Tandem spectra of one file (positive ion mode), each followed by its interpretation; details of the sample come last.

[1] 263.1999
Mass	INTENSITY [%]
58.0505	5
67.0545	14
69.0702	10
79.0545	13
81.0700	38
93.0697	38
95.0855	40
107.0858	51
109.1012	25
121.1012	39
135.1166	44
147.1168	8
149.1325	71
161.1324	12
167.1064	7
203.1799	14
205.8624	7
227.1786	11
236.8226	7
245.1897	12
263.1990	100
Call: Ion formula C17H27O2+; adduct and structure open. Class: Prenol lipids. RT 6.6 min.
Peak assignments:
- 67.0545 = C5H7+ (C12H20O2 lost)
- 69.0702 = C5H9+ (C12H18O2 lost)
- 79.0545 = C6H7+ (C11H20O2 lost)
- 81.0700 = C6H9+ (C11H18O2 lost)
- 93.0697 = C7H9+ (C10H18O2 lost)
- 95.0855 = C7H11+ (C10H16O2 lost)
- 107.0858 = C8H11+ (C9H16O2 lost)
- 109.1012 = C8H13+ (C9H14O2 lost)
- 121.1012 = C9H13+ (C8H14O2 lost)
- 135.1166 = C10H15+ (C7H12O2 lost)
- 147.1168 = C11H15+ (C6H12O2 lost)
- 149.1325 = C11H17+ (C6H10O2 lost)
- 161.1324 = C12H17+ (C5H10O2 lost)
- 167.1064 = C10H15O2+ (C7H12 lost)
- 203.1799 = C15H23+ (C2H4O2 lost)
- 227.1786 = C17H23+ (2 H2O lost)
- 245.1897 = C17H25O+ (H2O lost)
- 263.1990 = C17H27O2+ precursor

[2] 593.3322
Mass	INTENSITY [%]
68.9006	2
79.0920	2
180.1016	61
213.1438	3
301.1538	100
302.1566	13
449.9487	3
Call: Ion formula C33H45N4O6+; adduct and structure open. Class: Tetrapyrroles and derivatives. RT 6.6 min.
Peak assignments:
- 180.1016 = C10H14NO2+
- 301.1538 = C17H21N2O3+

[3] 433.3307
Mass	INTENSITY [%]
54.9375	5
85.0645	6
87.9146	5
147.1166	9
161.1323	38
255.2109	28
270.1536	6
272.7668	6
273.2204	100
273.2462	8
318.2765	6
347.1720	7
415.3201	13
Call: Ion formula C27H45O4+; adduct and structure open. RT 6.7 min.
Peak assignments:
- 85.0645 = C5H9O+
- 147.1166 = C11H15+
- 161.1323 = C12H17+
- 255.2109 = C19H27+ (C8H18O4 lost)
- 273.2204 = C19H29O+ (C8H16O3 lost)
- 415.3201 = C27H43O3+ (H2O lost)

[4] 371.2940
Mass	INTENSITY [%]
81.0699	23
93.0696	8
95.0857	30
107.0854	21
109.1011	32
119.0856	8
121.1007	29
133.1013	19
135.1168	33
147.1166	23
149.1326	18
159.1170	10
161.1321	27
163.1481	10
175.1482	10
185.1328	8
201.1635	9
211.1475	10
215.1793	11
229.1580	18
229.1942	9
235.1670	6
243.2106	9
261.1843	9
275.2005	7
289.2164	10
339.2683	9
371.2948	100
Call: Ion formula C25H39O2+; adduct and structure open. RT 6.7 min.
Peak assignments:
- 81.0699 = C6H9+
- 93.0696 = C7H9+
- 95.0857 = C7H11+
- 107.0854 = C8H11+
- 109.1011 = C8H13+
- 119.0856 = C9H11+
- 121.1007 = C9H13+
- 133.1013 = C10H13+
- 135.1168 = C10H15+
- 147.1166 = C11H15+
- 149.1326 = C11H17+
- 159.1170 = C12H15+
- 161.1321 = C12H17+
- 163.1481 = C12H19+
- 175.1482 = C13H19+ (C12H20O2 lost)
- 185.1328 = C14H17+ (C11H22O2 lost)
- 201.1635 = C15H21+ (C10H18O2 lost)
- 211.1475 = C16H19+ (C9H20O2 lost)
- 215.1793 = C16H23+ (C9H16O2 lost)
- 229.1580 = C16H21O+ (C9H18O lost)
- 229.1942 = C17H25+ (C8H14O2 lost)
- 243.2106 = C18H27+ (C7H12O2 lost)
- 261.1843 = C17H25O2+ (C8H14 lost)
- 275.2005 = C18H27O2+ (C7H12 lost)
- 289.2164 = C19H29O2+ (C6H10 lost)
- 339.2683 = C24H35O+ (CH4O lost)
- 371.2948 = C25H39O2+ precursor

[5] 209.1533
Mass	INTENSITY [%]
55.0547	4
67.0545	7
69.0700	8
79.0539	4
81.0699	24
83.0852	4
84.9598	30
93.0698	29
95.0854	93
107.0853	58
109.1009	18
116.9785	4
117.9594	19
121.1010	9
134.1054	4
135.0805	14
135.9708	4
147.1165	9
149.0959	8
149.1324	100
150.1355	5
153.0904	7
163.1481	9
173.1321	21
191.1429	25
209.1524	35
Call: Ion formula C13H21O2+; adduct and structure open. RT 6.7 min.
Peak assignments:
- 55.0547 = C4H7+ (C9H14O2 lost)
- 67.0545 = C5H7+ (C8H14O2 lost)
- 69.0700 = C5H9+ (C8H12O2 lost)
- 81.0699 = C6H9+ (C7H12O2 lost)
- 83.0852 = C6H11+ (C7H10O2 lost)
- 93.0698 = C7H9+ (C6H12O2 lost)
- 95.0854 = C7H11+ (C6H10O2 lost)
- 107.0853 = C8H11+ (C5H10O2 lost)
- 109.1009 = C8H13+ (C5H8O2 lost)
- 121.1010 = C9H13+ (C4H8O2 lost)
- 135.0805 = C9H11O+ (C4H10O lost)
- 147.1165 = C11H15+ (C2H6O2 lost)
- 149.0959 = C10H13O+ (C3H8O lost)
- 149.1324 = C11H17+ (C2H4O2 lost)
- 153.0904 = C9H13O2+ (C4H8 lost)
- 163.1481 = C12H19+ (CH2O2 lost)
- 173.1321 = C13H17+ (2 H2O lost)
- 191.1429 = C13H19O+ (H2O lost)
- 209.1524 = C13H21O2+ precursor

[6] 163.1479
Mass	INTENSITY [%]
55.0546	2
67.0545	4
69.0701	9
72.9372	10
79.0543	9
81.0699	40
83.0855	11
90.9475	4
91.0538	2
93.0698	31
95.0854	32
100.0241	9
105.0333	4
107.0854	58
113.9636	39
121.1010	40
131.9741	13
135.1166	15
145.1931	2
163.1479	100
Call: Ion formula C12H19+; adduct and structure open. RT 6.8 min.
Peak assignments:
- 67.0545 = C5H7+ (C7H12 lost)
- 69.0701 = C5H9+ (C7H10 lost)
- 79.0543 = C6H7+ (C6H12 lost)
- 81.0699 = C6H9+ (C6H10 lost)
- 83.0855 = C6H11+ (C6H8 lost)
- 93.0698 = C7H9+ (C5H10 lost)
- 95.0854 = C7H11+ (C5H8 lost)
- 107.0854 = C8H11+ (C4H8 lost)
- 121.1010 = C9H13+ (C3H6 lost)
- 135.1166 = C10H15+ (C2H4 lost)
- 163.1479 = C12H19+ precursor

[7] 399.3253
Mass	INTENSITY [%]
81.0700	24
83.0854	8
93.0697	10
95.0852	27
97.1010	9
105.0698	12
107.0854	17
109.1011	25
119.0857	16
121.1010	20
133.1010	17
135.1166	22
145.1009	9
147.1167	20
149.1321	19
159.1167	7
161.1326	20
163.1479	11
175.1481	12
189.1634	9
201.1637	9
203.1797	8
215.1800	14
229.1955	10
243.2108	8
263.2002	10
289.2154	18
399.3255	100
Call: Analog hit: ChenoDeoxyCholic acid | CC(CCC(=O)O)C1CCC2C3C(O)CC4CC(O)CCC4(C)C3CCC12C | [M+H-2H2O]+ | delta +42.0470 | +C3H6. Ion formula C27H43O2+. RT 6.8 min.
Peak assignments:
- 81.0700 = C6H9+
- 83.0854 = C6H11+
- 93.0697 = C7H9+
- 95.0852 = C7H11+
- 97.1010 = C7H13+
- 105.0698 = C8H9+
- 107.0854 = C8H11+
- 109.1011 = C8H13+
- 119.0857 = C9H11+
- 121.1010 = C9H13+
- 133.1010 = C10H13+
- 135.1166 = C10H15+
- 145.1009 = C11H13+
- 147.1167 = C11H15+
- 149.1321 = C11H17+
- 159.1167 = C12H15+
- 161.1326 = C12H17+
- 163.1479 = C12H19+
- 175.1481 = C13H19+
- 189.1634 = C14H21+
- 201.1637 = C15H21+ (C12H22O2 lost)
- 203.1797 = C15H23+ (C12H20O2 lost)
- 215.1800 = C16H23+ (C11H20O2 lost)
- 229.1955 = C17H25+ (C10H18O2 lost)
- 243.2108 = C18H27+ (C9H16O2 lost)
- 263.2002 = C17H27O2+ (C10H16 lost)
- 289.2154 = C19H29O2+ (C8H14 lost)
- 399.3255 = C27H43O2+ precursor

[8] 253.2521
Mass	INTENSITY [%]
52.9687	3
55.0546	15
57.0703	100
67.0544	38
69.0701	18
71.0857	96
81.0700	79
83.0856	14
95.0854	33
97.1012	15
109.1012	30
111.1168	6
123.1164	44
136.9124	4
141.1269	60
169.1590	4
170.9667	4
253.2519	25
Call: Ion formula C17H33O+; adduct and structure open. Class: Fatty Acyls. RT 7.2 min.
Peak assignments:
- 55.0546 = C4H7+ (C13H26O lost)
- 57.0703 = C4H9+ (C13H24O lost)
- 67.0544 = C5H7+ (C12H26O lost)
- 69.0701 = C5H9+ (C12H24O lost)
- 71.0857 = C5H11+ (C12H22O lost)
- 81.0700 = C6H9+ (C11H24O lost)
- 83.0856 = C6H11+ (C11H22O lost)
- 95.0854 = C7H11+ (C10H22O lost)
- 97.1012 = C7H13+ (C10H20O lost)
- 109.1012 = C8H13+ (C9H20O lost)
- 111.1168 = C8H15+ (C9H18O lost)
- 123.1164 = C9H15+ (C8H18O lost)
- 141.1269 = C9H17O+ (C8H16 lost)
- 169.1590 = C11H21O+ (C6H12 lost)
- 253.2519 = C17H33O+ precursor

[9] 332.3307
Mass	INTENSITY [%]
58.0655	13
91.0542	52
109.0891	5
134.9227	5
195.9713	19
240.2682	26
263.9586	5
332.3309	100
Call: Benzyl-dimethyl-tetradecylammonium, CCCCCCCCCCCCCC[N+](C)(C)Cc1ccccc1 or a close isomer (C23H42N, [M]+). Class: Benzene and substituted derivatives. RT 7.2 min.
Ranked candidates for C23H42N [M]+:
- Benzyl-dimethyl-tetradecylammonium, CCCCCCCCCCCCCC[N+](C)(C)Cc1ccccc1 97%
- something else 3%
Peak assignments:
- 58.0655 = C3H8N+
- 91.0542 = C7H7+
- 240.2682 = C16H34N+ (C7H8 lost)
- 332.3309 = C23H42N+ precursor

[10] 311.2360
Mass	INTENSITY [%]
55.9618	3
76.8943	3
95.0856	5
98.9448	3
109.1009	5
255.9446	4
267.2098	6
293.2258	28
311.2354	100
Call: Ion formula C22H31O+; adduct and structure open. RT 7.7 min.
Peak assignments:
- 95.0856 = C7H11+
- 109.1009 = C8H13+
- 267.2098 = C20H27+ (C2H4O lost)
- 293.2258 = C22H29+ (H2O lost)
- 311.2354 = C22H31O+ precursor

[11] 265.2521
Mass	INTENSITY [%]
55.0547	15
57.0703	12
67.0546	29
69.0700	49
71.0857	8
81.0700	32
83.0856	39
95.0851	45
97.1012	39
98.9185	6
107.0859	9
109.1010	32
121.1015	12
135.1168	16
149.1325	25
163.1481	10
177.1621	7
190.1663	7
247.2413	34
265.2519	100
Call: Ion formula C18H33O+; adduct and structure open. Class: Fatty Acyls. RT 8.3 min.
Peak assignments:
- 55.0547 = C4H7+
- 57.0703 = C4H9+
- 67.0546 = C5H7+ (C13H26O lost)
- 69.0700 = C5H9+ (C13H24O lost)
- 71.0857 = C5H11+ (C13H22O lost)
- 81.0700 = C6H9+ (C12H24O lost)
- 83.0856 = C6H11+ (C12H22O lost)
- 95.0851 = C7H11+ (C11H22O lost)
- 97.1012 = C7H13+ (C11H20O lost)
- 107.0859 = C8H11+ (C10H22O lost)
- 109.1010 = C8H13+ (C10H20O lost)
- 121.1015 = C9H13+ (C9H20O lost)
- 135.1168 = C10H15+ (C8H18O lost)
- 149.1325 = C11H17+ (C7H16O lost)
- 163.1481 = C12H19+ (C6H14O lost)
- 247.2413 = C18H31+ (H2O lost)
- 265.2519 = C18H33O+ precursor

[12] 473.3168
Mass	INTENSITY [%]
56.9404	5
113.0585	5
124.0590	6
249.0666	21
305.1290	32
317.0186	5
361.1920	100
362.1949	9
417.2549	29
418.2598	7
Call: Ion C29H46O3P+, likely [M+H]+ of C29H45O3P; structure open. RT 9.0 min.
Ranked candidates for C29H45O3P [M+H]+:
- CC(C)(C)c1ccc(OP(C)(=O)Oc2ccc(C(C)(C)C)cc2C(C)(C)C)c(C(C)(C)C)c1 25%
- bis(2,4-ditert-butylphenyl) methyl phosphite, COP(Oc1ccc(C(C)(C)C)cc1C(C)(C)C)Oc1ccc(C(C)(C)C)cc1C(C)(C)C 14%
- Cc1cc(C(C)(C)C)c(OP(O)Oc2ccc(C(C)(C)C)cc2C(C)(C)C)c(C(C)(C)C)c1 11%
- something else 50%
Peak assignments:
- 249.0666 = C13H14O3P+
- 305.1290 = C17H22O3P+ (C12H24 lost)
- 361.1920 = C21H30O3P+ (C8H16 lost)
- 417.2549 = C25H38O3P+ (C4H8 lost)

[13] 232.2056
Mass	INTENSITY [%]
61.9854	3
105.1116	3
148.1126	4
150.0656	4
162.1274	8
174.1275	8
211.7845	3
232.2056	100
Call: Ion formula C16H26N+; adduct and structure open. RT 9.2 min.
Ranked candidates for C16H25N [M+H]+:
- N-[2,6-di(propan-2-yl)phenyl]-2-methylpropan-1-imine, CC(C)C=Nc1c(C(C)C)cccc1C(C)C 11%
- CC1=CC2C(C(C)C)CCC(C)(C#N)C2CC1 4%
- something else 85%
Peak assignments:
- 148.1126 = C10H14N+ (C6H12 lost)
- 162.1274 = C11H16N+ (C5H10 lost)
- 174.1275 = C12H16N+ (C4H10 lost)
- 232.2056 = C16H26N+ precursor

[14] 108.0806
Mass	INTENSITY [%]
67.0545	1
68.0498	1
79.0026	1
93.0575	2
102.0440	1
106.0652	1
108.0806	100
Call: Ion formula C7H10N+; adduct and structure open. Class: Pyridines and derivatives. RT 9.5 min.
Peak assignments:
- 67.0545 = C5H7+ (C2H3N lost)
- 68.0498 = C4H6N+ (C3H4 lost)
- 93.0575 = C6H7N+•
- 108.0806 = C7H10N+ precursor

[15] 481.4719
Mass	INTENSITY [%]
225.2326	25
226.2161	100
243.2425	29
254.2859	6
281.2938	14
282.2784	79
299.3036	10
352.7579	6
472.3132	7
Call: Ion C30H61N2O2+, likely [M+H]+ of C30H60N2O2; structure open. RT 9.7 min.
Ranked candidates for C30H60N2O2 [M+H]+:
- CCCCCCCCCCCCCCCC(=O)NCCNC(=O)CCCCCCCCCCC (in silico) 18%
- something else 82%
Peak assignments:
- 225.2326 = C14H29N2+
- 226.2161 = C14H28NO+
- 243.2425 = C14H31N2O+
- 282.2784 = C18H36NO+ (C12H25NO lost)

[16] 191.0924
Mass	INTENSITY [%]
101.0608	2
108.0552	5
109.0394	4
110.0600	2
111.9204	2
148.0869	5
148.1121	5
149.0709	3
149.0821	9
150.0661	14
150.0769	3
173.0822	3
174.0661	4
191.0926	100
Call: Ion formula C9H11N4O+; adduct and structure open. RT 11.7 min.
Peak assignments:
- 108.0552 = C5H6N3+ (C4H5NO lost)
- 109.0394 = C5H5N2O+ (C4H6N2 lost)
- 110.0600 = C6H8NO+ (C3H3N3 lost)
- 148.0869 = C8H10N3+ (HNCO lost)
- 149.0709 = C8H9N2O+ (CH2N2 lost)
- 149.0821 = C7H9N4+ (C2H2O lost)
- 150.0661 = C7H8N3O+ (C2H3N lost)
- 173.0822 = C9H9N4+ (H2O lost)
- 174.0661 = C9H8N3O+ (NH3 lost)
- 191.0926 = C9H11N4O+ precursor

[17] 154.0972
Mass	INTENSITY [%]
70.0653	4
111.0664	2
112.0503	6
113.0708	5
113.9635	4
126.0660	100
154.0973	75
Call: Ion formula C7H12N3O+; adduct and structure open. RT 11.7 min.
Peak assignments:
- 70.0653 = C4H8N+ (C3H4N2O lost)
- 112.0503 = C4H6N3O+ (C3H6 lost)
- 113.0708 = C5H9N2O+ (C2H3N lost)
- 126.0660 = C5H8N3O+ (C2H4 lost)
- 154.0973 = C7H12N3O+ precursor

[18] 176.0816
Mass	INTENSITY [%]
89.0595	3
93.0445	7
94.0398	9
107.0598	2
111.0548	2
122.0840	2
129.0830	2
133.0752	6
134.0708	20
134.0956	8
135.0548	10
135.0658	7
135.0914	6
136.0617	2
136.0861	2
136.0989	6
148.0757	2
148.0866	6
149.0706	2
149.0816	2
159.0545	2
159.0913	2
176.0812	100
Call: Ion formula C9H10N3O+; adduct and structure open. RT 11.7 min.
Peak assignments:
- 93.0445 = C5H5N2+ (C4H5NO lost)
- 94.0398 = C4H4N3+ (C5H6O lost)
- 107.0598 = C6H7N2+ (C3H3NO lost)
- 111.0548 = C5H7N2O+ (C4H3N lost)
- 122.0840 = C7H10N2+•
- 133.0752 = C8H9N2+ (HNCO lost)
- 134.0708 = C7H8N3+ (C2H2O lost)
- 135.0548 = C7H7N2O+ (C2H3N lost)
- 148.0866 = C8H10N3+ (CO lost)
- 149.0706 = C8H9N2O+ (HCN lost)
- 159.0545 = C9H7N2O+ (NH3 lost)
- 176.0812 = C9H10N3O+ precursor

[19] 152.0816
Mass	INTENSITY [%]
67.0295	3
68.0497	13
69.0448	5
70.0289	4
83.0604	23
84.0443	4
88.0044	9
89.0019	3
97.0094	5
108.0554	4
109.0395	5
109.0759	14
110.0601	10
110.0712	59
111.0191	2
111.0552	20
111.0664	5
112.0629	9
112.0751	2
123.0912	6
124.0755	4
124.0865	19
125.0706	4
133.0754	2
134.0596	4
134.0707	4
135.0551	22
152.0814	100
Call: Ion formula C7H10N3O+; adduct and structure open. RT 11.7 min.
Peak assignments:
- 67.0295 = C3H3N2+ (C4H7NO lost)
- 68.0497 = C4H6N+ (C3H4N2O lost)
- 69.0448 = C3H5N2+ (C4H5NO lost)
- 70.0289 = C3H4NO+ (C4H6N2 lost)
- 83.0604 = C4H7N2+ (C3H3NO lost)
- 84.0443 = C4H6NO+ (C3H4N2 lost)
- 108.0554 = C5H6N3+ (C2H4O lost)
- 109.0395 = C5H5N2O+ (C2H5N lost)
- 109.0759 = C6H9N2+ (HNCO lost)
- 110.0601 = C6H8NO+ (CH2N2 lost)
- 110.0712 = C5H8N3+ (C2H2O lost)
- 111.0552 = C5H7N2O+ (C2H3N lost)
- 124.0865 = C6H10N3+ (CO lost)
- 125.0706 = C6H9N2O+ (HCN lost)
- 134.0707 = C7H8N3+ (H2O lost)
- 135.0551 = C7H7N2O+ (NH3 lost)
- 152.0814 = C7H10N3O+ precursor

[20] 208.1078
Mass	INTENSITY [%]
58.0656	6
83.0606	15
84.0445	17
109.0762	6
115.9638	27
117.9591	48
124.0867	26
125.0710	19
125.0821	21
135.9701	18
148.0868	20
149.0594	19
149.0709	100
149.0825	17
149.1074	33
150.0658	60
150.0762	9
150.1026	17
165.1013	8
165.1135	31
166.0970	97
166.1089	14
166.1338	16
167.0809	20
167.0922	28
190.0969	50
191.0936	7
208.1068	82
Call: Ion formula probably C10H14N3O2+. RT 11.8 min.
Peak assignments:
- 58.0656 = C3H8N+ (C7H6N2O2 lost)
- 83.0606 = C4H7N2+ (C6H7NO2 lost)
- 84.0445 = C4H6NO+ (C6H8N2O lost)
- 109.0762 = C6H9N2+ (C4H5NO2 lost)
- 124.0867 = C6H10N3+ (C4H4O2 lost)
- 125.0710 = C6H9N2O+ (C4H5NO lost)
- 148.0868 = C8H10N3+ (C2H4O2 lost)
- 149.0594 = C9H9O2+ (CH5N3 lost)
- 149.0709 = C8H9N2O+ (C2H5NO lost)
- 149.0825 = C9H11NO+•
- 149.1074 = C9H13N2+ (CHNO2 lost)
- 150.0658 = C7H8N3O+ (C3H6O lost)
- 150.1026 = C8H12N3+ (C2H2O2 lost)
- 165.1013 = C9H13N2O+ (HNCO lost)
- 166.0970 = C8H12N3O+ (C2H2O lost)
- 166.1089 = C9H14N2O+•
- 167.0809 = C8H11N2O2+ (C2H3N lost)
- 190.0969 = C10H12N3O+ (H2O lost)
- 208.1068 = C10H14N3O2+ precursor

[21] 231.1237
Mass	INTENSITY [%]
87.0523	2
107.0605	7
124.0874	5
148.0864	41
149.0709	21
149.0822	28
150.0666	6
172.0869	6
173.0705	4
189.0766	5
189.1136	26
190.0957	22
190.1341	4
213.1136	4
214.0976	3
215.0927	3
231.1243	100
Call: Ion formula C12H15N4O+; adduct and structure open. RT 11.8 min.
Peak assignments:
- 107.0605 = C6H7N2+ (C6H8N2O lost)
- 124.0874 = C6H10N3+ (C6H5NO lost)
- 148.0864 = C8H10N3+ (C4H5NO lost)
- 149.0709 = C8H9N2O+ (C4H6N2 lost)
- 149.0822 = C7H9N4+ (C5H6O lost)
- 150.0666 = C7H8N3O+ (C5H7N lost)
- 172.0869 = C10H10N3+ (C2H5NO lost)
- 173.0705 = C10H9N2O+ (C2H6N2 lost)
- 189.0766 = C9H9N4O+ (C3H6 lost)
- 189.1136 = C10H13N4+ (C2H2O lost)
- 213.1136 = C12H13N4+ (H2O lost)
- 214.0976 = C12H12N3O+ (NH3 lost)
- 215.0927 = C11H11N4O+ (CH4 lost)
- 231.1243 = C12H15N4O+ precursor

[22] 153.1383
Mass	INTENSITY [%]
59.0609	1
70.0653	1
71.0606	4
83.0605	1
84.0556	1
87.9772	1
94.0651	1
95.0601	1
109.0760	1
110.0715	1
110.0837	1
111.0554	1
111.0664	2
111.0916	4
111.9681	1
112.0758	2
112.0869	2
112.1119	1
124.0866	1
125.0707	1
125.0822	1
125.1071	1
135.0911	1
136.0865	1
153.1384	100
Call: Ion formula C9H17N2+; adduct and structure open. RT 11.8 min.
Peak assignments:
- 59.0609 = C2H7N2+ (C7H10 lost)
- 70.0653 = C4H8N+ (C5H9N lost)
- 71.0606 = C3H7N2+ (C6H10 lost)
- 83.0605 = C4H7N2+ (C5H10 lost)
- 94.0651 = C6H8N+ (C3H9N lost)
- 95.0601 = C5H7N2+ (C4H10 lost)
- 109.0760 = C6H9N2+ (C3H8 lost)
- 111.0916 = C6H11N2+ (C3H6 lost)
- 112.1119 = C7H14N+ (C2H3N lost)
- 125.1071 = C7H13N2+ (C2H4 lost)
- 153.1384 = C9H17N2+ precursor

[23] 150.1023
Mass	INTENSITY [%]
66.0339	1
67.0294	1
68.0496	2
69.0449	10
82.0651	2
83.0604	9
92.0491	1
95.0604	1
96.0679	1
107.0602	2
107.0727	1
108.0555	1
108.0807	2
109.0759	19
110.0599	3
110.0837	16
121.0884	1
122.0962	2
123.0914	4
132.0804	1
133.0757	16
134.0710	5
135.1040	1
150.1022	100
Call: Ion formula C8H12N3+; adduct and structure open. RT 11.8 min.
Peak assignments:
- 67.0294 = C3H3N2+ (C5H9N lost)
- 68.0496 = C4H6N+ (C4H6N2 lost)
- 69.0449 = C3H5N2+ (C5H7N lost)
- 82.0651 = C5H8N+ (C3H4N2 lost)
- 83.0604 = C4H7N2+ (C4H5N lost)
- 92.0491 = C6H6N+ (C2H6N2 lost)
- 95.0604 = C5H7N2+ (C3H5N lost)
- 107.0602 = C6H7N2+ (C2H5N lost)
- 108.0807 = C7H10N+ (CH2N2 lost)
- 109.0759 = C6H9N2+ (C2H3N lost)
- 123.0914 = C7H11N2+ (HCN lost)
- 133.0757 = C8H9N2+ (NH3 lost)
- 134.0710 = C7H8N3+ (CH4 lost)
- 150.1022 = C8H12N3+ precursor

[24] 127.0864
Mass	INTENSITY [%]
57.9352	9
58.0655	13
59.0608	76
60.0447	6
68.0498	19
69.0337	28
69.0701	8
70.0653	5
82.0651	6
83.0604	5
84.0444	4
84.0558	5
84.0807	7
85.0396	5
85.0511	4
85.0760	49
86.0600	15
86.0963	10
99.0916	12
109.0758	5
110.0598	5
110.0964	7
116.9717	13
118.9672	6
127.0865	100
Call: Ion C6H11N2O+, likely [M+H]+ of C6H10N2O; structure open. RT 11.8 min.
Ranked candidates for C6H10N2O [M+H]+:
- 2,4-dimethyl-4,5-dihydro-1H-pyrimidin-6-one, CC1=NC(C)CC(=O)N1 45%
- 2-methyl-1,4,5,6-tetrahydro-1,3-diazepin-7-one, CC1=NCCCC(=O)N1 6%
- something else 49%
Peak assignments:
- 58.0655 = C3H8N+ (C3H3NO lost)
- 59.0608 = C2H7N2+ (C4H4O lost)
- 60.0447 = C2H6NO+ (C4H5N lost)
- 68.0498 = C4H6N+ (C2H5NO lost)
- 69.0337 = C4H5O+ (C2H6N2 lost)
- 69.0701 = C5H9+ (CH2N2O lost)
- 70.0653 = C4H8N+ (C2H3NO lost)
- 82.0651 = C5H8N+ (CH3NO lost)
- 83.0604 = C4H7N2+ (C2H4O lost)
- 84.0444 = C4H6NO+ (C2H5N lost)
- 84.0807 = C5H10N+ (HNCO lost)
- 85.0396 = C3H5N2O+ (C3H6 lost)
- 85.0760 = C4H9N2+ (C2H2O lost)
- 86.0600 = C4H8NO+ (C2H3N lost)
- 99.0916 = C5H11N2+ (CO lost)
- 109.0758 = C6H9N2+ (H2O lost)
- 110.0598 = C6H8NO+ (NH3 lost)
- 127.0865 = C6H11N2O+ precursor

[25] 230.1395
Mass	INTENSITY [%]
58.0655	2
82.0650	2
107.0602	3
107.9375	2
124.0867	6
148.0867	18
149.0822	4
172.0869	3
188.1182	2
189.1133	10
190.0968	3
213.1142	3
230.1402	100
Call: Ion formula C12H16N5+; adduct and structure open. Class: Diazines. RT 11.9 min.
Peak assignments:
- 58.0655 = C3H8N+ (C9H8N4 lost)
- 82.0650 = C5H8N+ (C7H8N4 lost)
- 107.0602 = C6H7N2+ (C6H9N3 lost)
- 124.0867 = C6H10N3+ (C6H6N2 lost)
- 148.0867 = C8H10N3+ (C4H6N2 lost)
- 149.0822 = C7H9N4+ (C5H7N lost)
- 172.0869 = C10H10N3+ (C2H6N2 lost)
- 188.1182 = C11H14N3+ (CH2N2 lost)
- 189.1133 = C10H13N4+ (C2H3N lost)
- 213.1142 = C12H13N4+ (NH3 lost)
- 230.1402 = C12H16N5+ precursor

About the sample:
Species: Rattus
MS platform: Q Exactive
Preparation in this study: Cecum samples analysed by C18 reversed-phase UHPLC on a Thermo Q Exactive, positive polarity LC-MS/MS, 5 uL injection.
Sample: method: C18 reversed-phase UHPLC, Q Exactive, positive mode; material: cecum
Data set: SEED - Rat Cecum
Repository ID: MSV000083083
